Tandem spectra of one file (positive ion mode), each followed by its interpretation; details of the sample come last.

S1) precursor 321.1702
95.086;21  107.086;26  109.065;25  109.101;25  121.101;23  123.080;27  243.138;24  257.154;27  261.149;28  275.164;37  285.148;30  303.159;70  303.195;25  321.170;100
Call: Ion C18H25O5+, likely [M+H]+ of C18H24O5; structure open. Eluted at 386 s.
Peaks: 95.086: C7H11+ | 107.086: C8H11+ | 109.065: C7H9O+ | 109.101: C8H13+ | 243.138: C16H19O2+ (C2H6O3 lost) | 257.154: C17H21O2+ (CH2O2 + H2O lost) | 261.149: C16H21O3+ (C2H4O2 lost) | 275.164: C17H23O3+ (CH2O2 lost) | 285.148: C18H21O3+ (2 H2O lost) | 303.159: C18H23O4+ (H2O lost) | 321.170: C18H25O5+ (precursor)

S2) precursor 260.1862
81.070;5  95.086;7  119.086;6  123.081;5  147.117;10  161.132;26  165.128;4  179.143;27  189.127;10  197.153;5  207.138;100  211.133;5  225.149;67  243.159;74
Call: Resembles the [M+H]+ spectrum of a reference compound (NC(CCCCCC(=O)O)CCCCC(=O)O, m/z 246.1700); the precursor differs by +CH2. Likely C13H25NO4, observed as [M+H]+. Treat the relationship as a lead only. Eluted at 390 s.
Peaks: 81.070: C6H9+ | 95.086: C7H11+ | 119.086: C9H11+ | 147.117: C11H15+ | 161.132: C12H17+ (CH9NO4 lost) | 165.128: C11H17O+ (C2H9NO3 lost) | 179.143: C12H19O+ (CH7NO3 lost) | 189.127: C13H17O+ (H9NO3 lost) | 207.138: C13H19O2+ (2 H2O + NH3 lost) | 211.133: C12H19O3+ (CH7NO lost) | 225.149: C13H21O3+ (H2O + NH3 lost) | 243.159: C13H23O4+ (NH3 lost)

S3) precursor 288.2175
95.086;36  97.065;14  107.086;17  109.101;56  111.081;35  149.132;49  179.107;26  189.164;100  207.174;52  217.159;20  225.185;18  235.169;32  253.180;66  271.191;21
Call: The ion is C15H30NO4+. Eluted at 380 s.
Peaks: 95.086: C7H11+ | 97.065: C6H9O+ | 107.086: C8H11+ | 109.101: C8H13+ | 111.081: C7H11O+ | 149.132: C11H17+ | 189.164: C14H21+ (CH9NO4 lost) | 207.174: C14H23O+ (CH7NO3 lost) | 217.159: C15H21O+ (H9NO3 lost) | 225.185: C14H25O2+ (CH5NO2 lost) | 235.169: C15H23O2+ (2 H2O + NH3 lost) | 253.180: C15H25O3+ (H2O + NH3 lost) | 271.191: C15H27O4+ (NH3 lost)

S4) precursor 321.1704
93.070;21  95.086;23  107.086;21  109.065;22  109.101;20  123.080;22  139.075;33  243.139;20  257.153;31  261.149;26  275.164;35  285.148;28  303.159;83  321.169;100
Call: The ion is C18H25O5+. Eluted at 379 s.
Peaks: 93.070: C7H9+ | 95.086: C7H11+ | 107.086: C8H11+ | 109.065: C7H9O+ | 109.101: C8H13+ | 139.075: C8H11O2+ | 243.139: C16H19O2+ (C2H6O3 lost) | 257.153: C17H21O2+ (CH2O2 + H2O lost) | 261.149: C16H21O3+ (C2H4O2 lost) | 275.164: C17H23O3+ (CH2O2 lost) | 285.148: C18H21O3+ (2 H2O lost) | 303.159: C18H23O4+ (H2O lost) | 321.169: C18H25O5+ (precursor)

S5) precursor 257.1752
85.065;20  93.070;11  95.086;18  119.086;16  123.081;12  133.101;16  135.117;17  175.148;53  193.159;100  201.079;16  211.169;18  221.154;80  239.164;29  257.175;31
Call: The ion is C14H25O4+. Class: Fatty Acyls. Eluted at 392 s.
Peaks: 85.065: C5H9O+ | 93.070: C7H9+ | 95.086: C7H11+ | 119.086: C9H11+ | 133.101: C10H13+ | 135.117: C10H15+ | 175.148: C13H19+ (CH6O4 lost) | 193.159: C13H21O+ (CH2O2 + H2O lost) | 211.169: C13H23O2+ (CH2O2 lost) | 221.154: C14H21O2+ (2 H2O lost) | 239.164: C14H23O3+ (H2O lost) | 257.175: C14H25O4+ (precursor)

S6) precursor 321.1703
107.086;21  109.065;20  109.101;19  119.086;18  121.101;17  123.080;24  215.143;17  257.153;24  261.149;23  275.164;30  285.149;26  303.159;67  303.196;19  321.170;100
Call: The ion is C18H25O5+. Eluted at 373 s.
Peaks: 107.086: C8H11+ | 109.065: C7H9O+ | 109.101: C8H13+ | 119.086: C9H11+ | 215.143: C15H19O+ | 257.153: C17H21O2+ (CH2O2 + H2O lost) | 261.149: C16H21O3+ (C2H4O2 lost) | 275.164: C17H23O3+ (CH2O2 lost) | 285.149: C18H21O3+ (2 H2O lost) | 303.159: C18H23O4+ (H2O lost) | 321.170: C18H25O5+ (precursor)

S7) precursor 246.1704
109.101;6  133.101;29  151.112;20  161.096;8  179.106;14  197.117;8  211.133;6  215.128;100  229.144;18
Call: The ion is C12H24NO4+. Eluted at 394 s.
Peaks: 109.101: C8H13+ | 133.101: C10H13+ | 151.112: C10H15O+ (C2H9NO3 lost) | 161.096: C11H13O+ (CH11NO3 lost) | 179.106: C11H15O2+ (CH9NO2 lost) | 197.117: C11H17O3+ (CH7NO lost) | 211.133: C12H19O3+ (H2O + NH3 lost) | 215.128: C11H19O4+ (CH5N lost) | 229.144: C12H21O4+ (NH3 lost)

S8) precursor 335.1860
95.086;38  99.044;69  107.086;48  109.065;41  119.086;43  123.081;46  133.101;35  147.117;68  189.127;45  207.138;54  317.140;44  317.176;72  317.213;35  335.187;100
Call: The ion is C19H27O5+. Eluted at 373 s.
Peaks: 95.086: C7H11+ | 99.044: C5H7O2+ | 107.086: C8H11+ | 109.065: C7H9O+ | 119.086: C9H11+ | 133.101: C10H13+ | 147.117: C11H15+ | 189.127: C13H17O+ | 207.138: C13H19O2+ | 317.176: C19H25O4+ (H2O lost) | 335.187: C19H27O5+ (precursor)

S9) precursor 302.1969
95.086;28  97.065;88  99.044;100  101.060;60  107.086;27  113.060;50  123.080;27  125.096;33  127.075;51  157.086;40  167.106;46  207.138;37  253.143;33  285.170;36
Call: The ion is C15H28NO5+. Eluted at 388 s.
Peaks: 95.086: C7H11+ | 97.065: C6H9O+ | 99.044: C5H7O2+ | 101.060: C5H9O2+ | 107.086: C8H11+ | 113.060: C6H9O2+ | 125.096: C8H13O+ | 127.075: C7H11O2+ | 157.086: C8H13O3+ | 167.106: C10H15O2+ | 207.138: C13H19O2+ (C2H9NO3 lost) | 253.143: C14H21O4+ (CH7NO lost) | 285.170: C15H25O5+ (NH3 lost)

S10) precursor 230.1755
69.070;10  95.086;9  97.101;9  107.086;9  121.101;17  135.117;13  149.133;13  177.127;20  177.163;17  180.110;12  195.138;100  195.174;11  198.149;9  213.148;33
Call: The ion is C12H24NO3+. Eluted at 372 s.
Peaks: 69.070: C5H9+ | 95.086: C7H11+ | 97.101: C7H13+ | 107.086: C8H11+ | 135.117: C10H15+ (C2H9NO3 lost) | 149.133: C11H17+ (CH7NO3 lost) | 177.127: C12H17O+ (2 H2O + NH3 lost) | 195.138: C12H19O2+ (H2O + NH3 lost) | 198.149: C11H20NO2+ (CH4O lost) | 213.148: C12H21O3+ (NH3 lost)

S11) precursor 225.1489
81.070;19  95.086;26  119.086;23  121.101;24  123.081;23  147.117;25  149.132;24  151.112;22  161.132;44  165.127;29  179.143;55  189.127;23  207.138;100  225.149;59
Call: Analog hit: FA 18:2;O3 | [M+H-2H2O]+ | delta -68.0626 | -C5H8. That gives C13H21O3+. The link is tentative. Eluted at 392 s.
Peaks: 81.070: C6H9+ | 95.086: C7H11+ | 119.086: C9H11+ | 147.117: C11H15+ (C2H6O3 lost) | 149.132: C11H17+ (C2H4O3 lost) | 151.112: C10H15O+ (C3H6O2 lost) | 161.132: C12H17+ (CH2O2 + H2O lost) | 179.143: C12H19O+ (CH2O2 lost) | 189.127: C13H17O+ (2 H2O lost) | 207.138: C13H19O2+ (H2O lost) | 225.149: C13H21O3+ (precursor)

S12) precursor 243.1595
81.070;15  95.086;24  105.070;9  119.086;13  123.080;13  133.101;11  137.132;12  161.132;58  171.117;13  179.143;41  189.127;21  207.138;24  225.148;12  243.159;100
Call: The ion is C13H23O4+. Class: Fatty Acyls. Eluted at 392 s.
Peaks: 81.070: C6H9+ | 95.086: C7H11+ | 105.070: C8H9+ | 119.086: C9H11+ | 133.101: C10H13+ | 137.132: C10H17+ | 161.132: C12H17+ (CH6O4 lost) | 171.117: C13H15+ (H8O4 lost) | 179.143: C12H19O+ (CH2O2 + H2O lost) | 189.127: C13H17O+ (3 H2O lost) | 207.138: C13H19O2+ (2 H2O lost) | 225.148: C13H21O3+ (H2O lost) | 243.159: C13H23O4+ (precursor)

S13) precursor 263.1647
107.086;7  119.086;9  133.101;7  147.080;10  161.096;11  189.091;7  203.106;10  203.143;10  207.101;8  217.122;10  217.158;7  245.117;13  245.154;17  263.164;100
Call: The ion is C16H23O3+. Eluted at 373 s.
Peaks: 107.086: C8H11+ | 119.086: C9H11+ | 133.101: C10H13+ | 147.080: C10H11O+ | 161.096: C11H13O+ | 189.091: C12H13O2+ (C4H10O lost) | 203.106: C13H15O2+ (C3H8O lost) | 203.143: C14H19O+ (C2H4O2 lost) | 207.101: C12H15O3+ (C4H8 lost) | 217.122: C14H17O2+ (C2H6O lost) | 217.158: C15H21O+ (CH2O2 lost) | 245.154: C16H21O2+ (H2O lost) | 263.164: C16H23O3+ (precursor)

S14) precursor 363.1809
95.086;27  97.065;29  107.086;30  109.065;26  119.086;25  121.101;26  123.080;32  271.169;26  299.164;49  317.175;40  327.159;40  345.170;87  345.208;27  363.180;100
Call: The ion is C20H27O6+. Eluted at 375 s.
Peaks: 95.086: C7H11+ | 97.065: C6H9O+ | 107.086: C8H11+ | 109.065: C7H9O+ | 119.086: C9H11+ | 271.169: C18H23O2+ (C2H4O4 lost) | 299.164: C19H23O3+ (CH2O2 + H2O lost) | 317.175: C19H25O4+ (CH2O2 lost) | 327.159: C20H23O4+ (2 H2O lost) | 345.170: C20H25O5+ (H2O lost) | 363.180: C20H27O6+ (precursor)

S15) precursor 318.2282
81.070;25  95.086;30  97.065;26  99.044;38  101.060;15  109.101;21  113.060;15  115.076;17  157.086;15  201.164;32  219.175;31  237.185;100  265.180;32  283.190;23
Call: Ion C16H32NO5+, likely [M+NH4]+ of C16H28O5; structure open. Eluted at 392 s.
Peaks: 81.070: C6H9+ | 95.086: C7H11+ | 97.065: C6H9O+ | 99.044: C5H7O2+ | 101.060: C5H9O2+ | 109.101: C8H13+ | 113.060: C6H9O2+ | 115.076: C6H11O2+ | 157.086: C8H13O3+ | 201.164: C15H21+ | 219.175: C15H23O+ (CH9NO4 lost) | 237.185: C15H25O2+ (CH7NO3 lost) | 265.180: C16H25O3+ (2 H2O + NH3 lost) | 283.190: C16H27O4+ (H2O + NH3 lost)

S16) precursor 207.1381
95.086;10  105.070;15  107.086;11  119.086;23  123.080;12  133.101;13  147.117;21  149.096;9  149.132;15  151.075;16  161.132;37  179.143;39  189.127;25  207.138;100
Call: The ion is C13H19O2+. Eluted at 374 s.
Peaks: 95.086: C7H11+ | 105.070: C8H9+ | 107.086: C8H11+ | 119.086: C9H11+ (C4H8O2 lost) | 133.101: C10H13+ (C3H6O2 lost) | 147.117: C11H15+ (C2H4O2 lost) | 149.096: C10H13O+ (C3H6O lost) | 149.132: C11H17+ (C2H2O2 lost) | 151.075: C9H11O2+ (C4H8 lost) | 161.132: C12H17+ (CH2O2 lost) | 179.143: C12H19O+ (CO lost) | 189.127: C13H17O+ (H2O lost) | 207.138: C13H19O2+ (precursor)

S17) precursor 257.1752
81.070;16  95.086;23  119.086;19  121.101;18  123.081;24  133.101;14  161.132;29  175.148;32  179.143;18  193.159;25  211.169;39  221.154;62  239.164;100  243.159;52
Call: The ion is C14H25O4+. Eluted at 380 s.
Peaks: 81.070: C6H9+ | 95.086: C7H11+ | 119.086: C9H11+ | 133.101: C10H13+ | 161.132: C12H17+ (C2H8O4 lost) | 175.148: C13H19+ (CH6O4 lost) | 179.143: C12H19O+ (C2H6O3 lost) | 193.159: C13H21O+ (CH2O2 + H2O lost) | 211.169: C13H23O2+ (CH2O2 lost) | 221.154: C14H21O2+ (2 H2O lost) | 239.164: C14H23O3+ (H2O lost) | 243.159: C13H23O4+ (CH2 lost)

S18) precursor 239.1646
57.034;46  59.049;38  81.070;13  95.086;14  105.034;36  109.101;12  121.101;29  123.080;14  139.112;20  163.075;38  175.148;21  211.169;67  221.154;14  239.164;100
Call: The ion is C14H23O3+. Eluted at 387 s.
Peaks: 57.034: C3H5O+ | 59.049: C3H7O+ | 81.070: C6H9+ | 95.086: C7H11+ | 105.034: C7H5O+ | 109.101: C8H13+ | 139.112: C9H15O+ | 175.148: C13H19+ (CH2O2 + H2O lost) | 211.169: C13H23O2+ (CO lost) | 221.154: C14H21O2+ (H2O lost) | 239.164: C14H23O3+ (precursor)

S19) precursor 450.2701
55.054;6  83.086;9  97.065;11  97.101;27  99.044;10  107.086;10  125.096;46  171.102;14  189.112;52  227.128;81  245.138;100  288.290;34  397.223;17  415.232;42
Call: The ion is C21H40NO9+. Class: Glycerolipids. Eluted at 377 s.
Peaks: 55.054: C4H7+ | 83.086: C6H11+ | 97.065: C6H9O+ | 97.101: C7H13+ | 99.044: C5H7O2+ | 107.086: C8H11+ | 125.096: C8H13O+ | 171.102: C9H15O3+ | 189.112: C9H17O4+ | 227.128: C12H19O4+ | 245.138: C12H21O5+ | 288.290: C17H38NO2+ | 397.223: C21H33O7+ (2 H2O + NH3 lost) | 415.232: C21H35O8+ (H2O + NH3 lost)

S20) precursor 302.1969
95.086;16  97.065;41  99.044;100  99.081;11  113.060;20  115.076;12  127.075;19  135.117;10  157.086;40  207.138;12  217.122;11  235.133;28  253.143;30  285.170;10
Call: The ion is C15H28NO5+. Eluted at 376 s.
Peaks: 95.086: C7H11+ | 97.065: C6H9O+ | 99.044: C5H7O2+ | 99.081: C6H11O+ | 113.060: C6H9O2+ | 115.076: C6H11O2+ | 127.075: C7H11O2+ | 135.117: C10H15+ | 157.086: C8H13O3+ | 207.138: C13H19O2+ (C2H9NO3 lost) | 217.122: C14H17O2+ (CH11NO3 lost) | 235.133: C14H19O3+ (CH9NO2 lost) | 253.143: C14H21O4+ (CH7NO lost) | 285.170: C15H25O5+ (NH3 lost)

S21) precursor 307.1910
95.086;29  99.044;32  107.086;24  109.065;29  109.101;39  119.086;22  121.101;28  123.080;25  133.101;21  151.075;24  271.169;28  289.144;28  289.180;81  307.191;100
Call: The ion is C18H27O4+. Eluted at 389 s.
Peaks: 95.086: C7H11+ | 99.044: C5H7O2+ | 107.086: C8H11+ | 109.065: C7H9O+ | 109.101: C8H13+ | 119.086: C9H11+ | 133.101: C10H13+ | 151.075: C9H11O2+ | 271.169: C18H23O2+ (2 H2O lost) | 289.180: C18H25O3+ (H2O lost) | 307.191: C18H27O4+ (precursor)

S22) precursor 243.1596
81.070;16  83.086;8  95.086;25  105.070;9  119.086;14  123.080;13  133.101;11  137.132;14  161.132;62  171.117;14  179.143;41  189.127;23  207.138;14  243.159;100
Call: The ion is C13H23O4+. Class: Fatty Acyls. Eluted at 380 s.
Peaks: 81.070: C6H9+ | 83.086: C6H11+ | 95.086: C7H11+ | 105.070: C8H9+ | 119.086: C9H11+ | 133.101: C10H13+ | 137.132: C10H17+ | 161.132: C12H17+ (CH6O4 lost) | 171.117: C13H15+ (H8O4 lost) | 179.143: C12H19O+ (CH2O2 + H2O lost) | 189.127: C13H17O+ (3 H2O lost) | 207.138: C13H19O2+ (2 H2O lost) | 243.159: C13H23O4+ (precursor)

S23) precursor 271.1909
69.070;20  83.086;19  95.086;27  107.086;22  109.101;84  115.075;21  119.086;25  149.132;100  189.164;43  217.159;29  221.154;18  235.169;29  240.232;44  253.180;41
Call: Ion C15H27O4+, likely [M+H]+ of C15H26O4; structure open. Eluted at 388 s.
Peaks: 69.070: C5H9+ | 83.086: C6H11+ | 95.086: C7H11+ | 107.086: C8H11+ | 109.101: C8H13+ | 115.075: C6H11O2+ | 119.086: C9H11+ | 149.132: C11H17+ | 189.164: C14H21+ (CH6O4 lost) | 217.159: C15H21O+ (3 H2O lost) | 221.154: C14H21O2+ (CH6O2 lost) | 235.169: C15H23O2+ (2 H2O lost) | 253.180: C15H25O3+ (H2O lost)

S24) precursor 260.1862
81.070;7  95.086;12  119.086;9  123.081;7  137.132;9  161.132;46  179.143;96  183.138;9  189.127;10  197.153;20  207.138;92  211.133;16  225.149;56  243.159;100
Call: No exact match. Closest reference: Nephrosteranic acid, CCCCCCCCCCCC1OC(=O)C(C)C1C(=O)O ([M+NH4]+ 316.2482), shifted by -56.0626 (-C4H8). So [M+NH4]+ of C13H22O4. Treat the relationship as a lead only. Eluted at 375 s.
Peaks: 81.070: C6H9+ | 95.086: C7H11+ | 119.086: C9H11+ | 137.132: C10H17+ | 161.132: C12H17+ (CH9NO4 lost) | 179.143: C12H19O+ (CH7NO3 lost) | 189.127: C13H17O+ (H9NO3 lost) | 197.153: C12H21O2+ (CH5NO2 lost) | 207.138: C13H19O2+ (2 H2O + NH3 lost) | 225.149: C13H21O3+ (H2O + NH3 lost) | 243.159: C13H23O4+ (NH3 lost)

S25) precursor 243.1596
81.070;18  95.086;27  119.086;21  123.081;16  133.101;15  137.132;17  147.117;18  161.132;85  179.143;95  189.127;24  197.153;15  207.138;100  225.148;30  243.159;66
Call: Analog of Dodecanedioic acid (O=C(O)CCCCCCCCCCC(=O)O); mass difference +12.0000, +C. Likely C13H22O4, observed as [M+H]+. The scaffold is a hypothesis. May be an in-source fragment of S24. Eluted at 373 s.
Peaks: 81.070: C6H9+ | 95.086: C7H11+ | 119.086: C9H11+ | 133.101: C10H13+ | 137.132: C10H17+ | 147.117: C11H15+ (C2H8O4 lost) | 161.132: C12H17+ (CH6O4 lost) | 179.143: C12H19O+ (CH2O2 + H2O lost) | 189.127: C13H17O+ (3 H2O lost) | 197.153: C12H21O2+ (CH2O2 lost) | 207.138: C13H19O2+ (2 H2O lost) | 225.148: C13H21O3+ (H2O lost) | 243.159: C13H23O4+ (precursor)

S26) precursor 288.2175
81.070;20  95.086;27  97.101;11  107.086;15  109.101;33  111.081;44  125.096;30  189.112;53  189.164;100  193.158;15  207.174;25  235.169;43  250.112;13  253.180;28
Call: The ion is C15H30NO4+. Eluted at 372 s.
Peaks: 81.070: C6H9+ | 95.086: C7H11+ | 97.101: C7H13+ | 107.086: C8H11+ | 109.101: C8H13+ | 111.081: C7H11O+ | 125.096: C8H13O+ | 189.112: C9H17O4+ (C6H13N lost) | 189.164: C14H21+ (CH9NO4 lost) | 193.158: C13H21O+ (C2H9NO3 lost) | 207.174: C14H23O+ (CH7NO3 lost) | 235.169: C15H23O2+ (2 H2O + NH3 lost) | 253.180: C15H25O3+ (H2O + NH3 lost)

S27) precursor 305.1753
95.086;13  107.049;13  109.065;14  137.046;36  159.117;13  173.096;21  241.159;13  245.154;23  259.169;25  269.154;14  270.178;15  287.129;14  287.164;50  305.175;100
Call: The ion is C18H25O4+. Eluted at 377 s.
Peaks: 95.086: C7H11+ | 107.049: C7H7O+ | 109.065: C7H9O+ | 159.117: C12H15+ | 173.096: C12H13O+ | 241.159: C17H21O+ (CH2O2 + H2O lost) | 245.154: C16H21O2+ (C2H4O2 lost) | 259.169: C17H23O2+ (CH2O2 lost) | 269.154: C18H21O2+ (2 H2O lost) | 287.164: C18H23O3+ (H2O lost) | 305.175: C18H25O4+ (precursor)

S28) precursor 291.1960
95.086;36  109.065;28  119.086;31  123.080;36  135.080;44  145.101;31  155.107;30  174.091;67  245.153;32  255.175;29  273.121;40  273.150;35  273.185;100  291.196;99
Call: The ion is C18H27O3+. Eluted at 386 s.
Peaks: 95.086: C7H11+ | 109.065: C7H9O+ | 119.086: C9H11+ | 135.080: C9H11O+ | 145.101: C11H13+ | 155.107: C9H15O2+ | 245.153: C16H21O2+ (C2H6O lost) | 255.175: C18H23O+ (2 H2O lost) | 273.185: C18H25O2+ (H2O lost) | 291.196: C18H27O3+ (precursor)

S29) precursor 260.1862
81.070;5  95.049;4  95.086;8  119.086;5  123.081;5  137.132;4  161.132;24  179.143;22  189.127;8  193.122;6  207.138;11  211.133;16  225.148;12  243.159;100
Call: Ion C13H26NO4+, likely [M+NH4]+ of C13H22O4; structure open. Eluted at 381 s.
Peaks: 81.070: C6H9+ | 95.049: C6H7O+ | 95.086: C7H11+ | 119.086: C9H11+ | 137.132: C10H17+ | 161.132: C12H17+ (CH9NO4 lost) | 179.143: C12H19O+ (CH7NO3 lost) | 189.127: C13H17O+ (H9NO3 lost) | 193.122: C12H17O2+ (CH9NO2 lost) | 207.138: C13H19O2+ (2 H2O + NH3 lost) | 211.133: C12H19O3+ (CH7NO lost) | 225.148: C13H21O3+ (H2O + NH3 lost) | 243.159: C13H23O4+ (NH3 lost)

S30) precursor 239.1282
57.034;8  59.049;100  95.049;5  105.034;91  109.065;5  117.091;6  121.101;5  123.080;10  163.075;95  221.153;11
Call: Ion C13H19O4+, likely [M+H]+ of C13H18O4; structure open. Class: Benzene and substituted derivatives. Eluted at 376 s.
Peaks: 57.034: C3H5O+ | 59.049: C3H7O+ | 95.049: C6H7O+ | 105.034: C7H5O+ | 109.065: C7H9O+ | 117.091: C6H13O2+ | 163.075: C10H11O2+ (C3H8O2 lost)

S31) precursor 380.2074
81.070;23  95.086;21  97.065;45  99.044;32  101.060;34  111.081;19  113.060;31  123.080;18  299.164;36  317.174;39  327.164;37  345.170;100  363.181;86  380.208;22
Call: Ion C20H30NO6+, likely [M+NH4]+ of C20H26O6; structure open. Eluted at 377 s.
Peaks: 81.070: C6H9+ | 95.086: C7H11+ | 97.065: C6H9O+ | 99.044: C5H7O2+ | 101.060: C5H9O2+ | 111.081: C7H11O+ | 113.060: C6H9O2+ | 299.164: C19H23O3+ (CH7NO3 lost) | 317.174: C19H25O4+ (CH5NO2 lost) | 345.170: C20H25O5+ (H2O + NH3 lost) | 363.181: C20H27O6+ (NH3 lost) | 380.208: C20H30NO6+ (precursor)

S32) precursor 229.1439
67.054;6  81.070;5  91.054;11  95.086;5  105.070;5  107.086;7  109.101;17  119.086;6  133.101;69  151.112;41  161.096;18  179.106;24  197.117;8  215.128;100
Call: The ion is C12H21O4+. Eluted at 394 s.
Peaks: 67.054: C5H7+ | 81.070: C6H9+ | 91.054: C7H7+ | 95.086: C7H11+ | 105.070: C8H9+ | 107.086: C8H11+ | 109.101: C8H13+ | 119.086: C9H11+ | 133.101: C10H13+ (C2H8O4 lost) | 151.112: C10H15O+ (C2H6O3 lost) | 161.096: C11H13O+ (CH8O3 lost) | 179.106: C11H15O2+ (CH6O2 lost) | 197.117: C11H17O3+ (CH4O lost) | 215.128: C11H19O4+ (CH2 lost)

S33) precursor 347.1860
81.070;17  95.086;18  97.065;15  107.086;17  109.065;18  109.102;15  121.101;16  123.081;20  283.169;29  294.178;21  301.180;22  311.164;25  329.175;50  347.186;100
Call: The ion is C20H27O5+. Eluted at 375 s.
Peaks: 81.070: C6H9+ | 95.086: C7H11+ | 97.065: C6H9O+ | 107.086: C8H11+ | 109.065: C7H9O+ | 109.102: C8H13+ | 283.169: C19H23O2+ (CH2O2 + H2O lost) | 301.180: C19H25O3+ (CH2O2 lost) | 311.164: C20H23O3+ (2 H2O lost) | 329.175: C20H25O4+ (H2O lost) | 347.186: C20H27O5+ (precursor)

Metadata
Source given for the study: environmental samples
Acquired on: Q Exactive
Study design: An inter-laboratory comparison of LC-MS/MS analysis of a surface dissolved organic matter (DOM) sample from a pier seawater collection, extracted by solid phase extraction. The runs compare different sample amounts or elution preparations of the same DOM extract.
Sample metadata: method: positive mode, MS2 DDA, Q Exactive; setting: pier surface seawater; extract: solid phase extraction (PPL); material: surface seawater dissolved organic matter
Data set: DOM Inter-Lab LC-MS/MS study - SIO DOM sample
